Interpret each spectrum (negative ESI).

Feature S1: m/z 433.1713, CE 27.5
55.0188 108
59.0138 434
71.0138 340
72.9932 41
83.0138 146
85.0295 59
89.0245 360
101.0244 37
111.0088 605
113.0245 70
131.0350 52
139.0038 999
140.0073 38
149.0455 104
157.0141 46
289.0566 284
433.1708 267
Ion C19H29O11-, likely [M-H]- of C19H30O11; structure open. Confidence 0.98.
Annotated peaks: m/z 433.1708 C19H29O11- precursor; m/z 289.0566 C11H13O9-; m/z 157.0141 C6H5O5-; m/z 149.0455 C5H9O5-; m/z 131.0350 C5H7O4-; m/z 113.0245 C5H5O3-; m/z 111.0088 C5H3O3-; m/z 89.0245 C3H5O3-; m/z 85.0295 C4H5O2-; m/z 83.0138 C4H3O2-; m/z 72.9932 C2HO3-; m/z 71.0138 C3H3O2-; m/z 59.0138 C2H3O2-; m/z 55.0188 C3H3O-

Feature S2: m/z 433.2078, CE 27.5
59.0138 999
Ion formula C20H33O10-; adduct and structure open. Confidence 1.00.
Annotated peaks: m/z 59.0138 C2H3O2-

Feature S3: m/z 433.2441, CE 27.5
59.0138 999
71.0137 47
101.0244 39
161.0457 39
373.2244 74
Ion formula C21H37O9-; adduct and structure open. Confidence 0.99.
Annotated peaks: m/z 373.2244 C19H33O7-; m/z 71.0137 C3H3O2-; m/z 59.0138 C2H3O2-

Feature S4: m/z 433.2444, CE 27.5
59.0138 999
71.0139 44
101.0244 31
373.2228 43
Ion formula C21H37O9-; adduct and structure open. Confidence 0.99.
Annotated peaks: m/z 71.0139 C3H3O2-; m/z 59.0138 C2H3O2-

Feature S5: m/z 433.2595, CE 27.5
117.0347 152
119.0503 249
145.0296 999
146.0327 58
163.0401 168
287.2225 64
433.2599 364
Ion C25H37O6-, likely [M-H]- of C25H38O6; structure open. Confidence 0.99.
Annotated peaks: m/z 433.2599 C25H37O6- precursor; m/z 287.2225 C16H31O4-; m/z 163.0401 C9H7O3-; m/z 145.0296 C9H5O2-; m/z 119.0503 C8H7O-; m/z 117.0347 C8H5O-
Chance of each structure for C25H38O6 [M-H]-: 0.04 O=C(O)CCCCCCCC(O)CCCCCCCOC(=O)C=Cc1ccc(O)cc1 (in silico); 0.04 O=C(O)CCCCCCCCC(O)CCCCCCOC(=O)C=Cc1ccc(O)cc1 (in silico); 0.03 O=C(O)CCCCCCCCC(CCCCCCO)OC(=O)C=Cc1ccc(O)cc1 (in silico); 0.89 none of these

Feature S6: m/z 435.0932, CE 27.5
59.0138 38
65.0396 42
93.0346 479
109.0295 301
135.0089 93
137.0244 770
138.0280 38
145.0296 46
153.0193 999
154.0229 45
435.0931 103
Ion C20H19O11-, likely [M-H]- of C20H20O11; structure open. Confidence 0.97.
Annotated peaks: m/z 435.0931 C20H19O11- precursor; m/z 153.0193 C7H5O4-; m/z 145.0296 C9H5O2-; m/z 137.0244 C7H5O3-; m/z 109.0295 C6H5O2-; m/z 93.0346 C6H5O-; m/z 65.0396 C5H5-

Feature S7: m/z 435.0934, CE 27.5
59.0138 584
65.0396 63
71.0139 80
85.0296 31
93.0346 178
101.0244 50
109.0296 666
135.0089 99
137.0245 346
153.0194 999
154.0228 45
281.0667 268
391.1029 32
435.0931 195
Ion formula C20H19O11-; adduct and structure open. Confidence 1.00.
Annotated peaks: m/z 435.0931 C20H19O11- precursor; m/z 281.0667 C13H13O7-; m/z 153.0194 C7H5O4-; m/z 137.0245 C7H5O3-; m/z 109.0296 C6H5O2-; m/z 101.0244 C4H5O3-; m/z 93.0346 C6H5O-; m/z 71.0139 C3H3O2-; m/z 65.0396 C5H5-; m/z 59.0138 C2H3O2-

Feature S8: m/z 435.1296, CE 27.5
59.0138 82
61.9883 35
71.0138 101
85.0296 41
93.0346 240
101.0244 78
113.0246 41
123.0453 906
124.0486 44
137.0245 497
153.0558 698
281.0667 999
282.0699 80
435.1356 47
Ion formula C21H23O10-; adduct and structure open. Confidence 1.00.
Annotated peaks: m/z 435.1356 C21H23O10- precursor; m/z 281.0667 C13H13O7-; m/z 153.0558 C8H9O3-; m/z 137.0245 C7H5O3-; m/z 123.0453 C7H7O2-; m/z 113.0246 C5H5O3-; m/z 101.0244 C4H5O3-; m/z 93.0346 C6H5O-; m/z 85.0296 C4H5O2-; m/z 71.0138 C3H3O2-; m/z 59.0138 C2H3O2-

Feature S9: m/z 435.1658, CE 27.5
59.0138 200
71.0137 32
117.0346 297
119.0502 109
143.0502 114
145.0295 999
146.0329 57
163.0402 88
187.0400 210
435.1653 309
Ion C22H27O9-, likely [M-H]- of C22H28O9; structure open. Confidence 0.93.
Annotated peaks: m/z 435.1653 C22H27O9- precursor; m/z 187.0400 C11H7O3-; m/z 163.0402 C9H7O3-; m/z 145.0295 C9H5O2-; m/z 143.0502 C10H7O-; m/z 119.0502 C8H7O-; m/z 117.0346 C8H5O-; m/z 59.0138 C2H3O2-

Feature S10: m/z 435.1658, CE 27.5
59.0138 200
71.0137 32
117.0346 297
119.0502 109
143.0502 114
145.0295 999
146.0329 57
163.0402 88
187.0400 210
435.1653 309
Ion C22H27O9-, likely [M-H]- of C22H28O9; structure open. Confidence 0.93.
Annotated peaks: m/z 435.1653 C22H27O9- precursor; m/z 187.0400 C11H7O3-; m/z 163.0402 C9H7O3-; m/z 145.0295 C9H5O2-; m/z 143.0502 C10H7O-; m/z 119.0502 C8H7O-; m/z 117.0346 C8H5O-; m/z 59.0138 C2H3O2-

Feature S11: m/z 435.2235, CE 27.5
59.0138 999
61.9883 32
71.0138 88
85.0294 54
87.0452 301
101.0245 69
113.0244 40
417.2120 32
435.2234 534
Ion C20H35O10-, likely [M-H]- of C20H36O10; structure open. Confidence 0.91.
Annotated peaks: m/z 435.2234 C20H35O10- precursor; m/z 113.0244 C5H5O3-; m/z 101.0245 C4H5O3-; m/z 87.0452 C4H7O2-; m/z 85.0294 C4H5O2-; m/z 71.0138 C3H3O2-; m/z 59.0138 C2H3O2-

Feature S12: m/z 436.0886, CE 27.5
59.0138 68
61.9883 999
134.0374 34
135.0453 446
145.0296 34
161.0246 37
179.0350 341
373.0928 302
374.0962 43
Level 4: C19H18NO11-.
Annotated peaks: m/z 179.0350 C9H7O4-; m/z 135.0453 C8H7O2-; m/z 59.0138 C2H3O2-

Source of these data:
Species named by the depositors: Perilla frutescens
Acquired on: Q Exactive
Project: Reference metabolome of Perilla frutescens, several tissues, redundant spectra removed
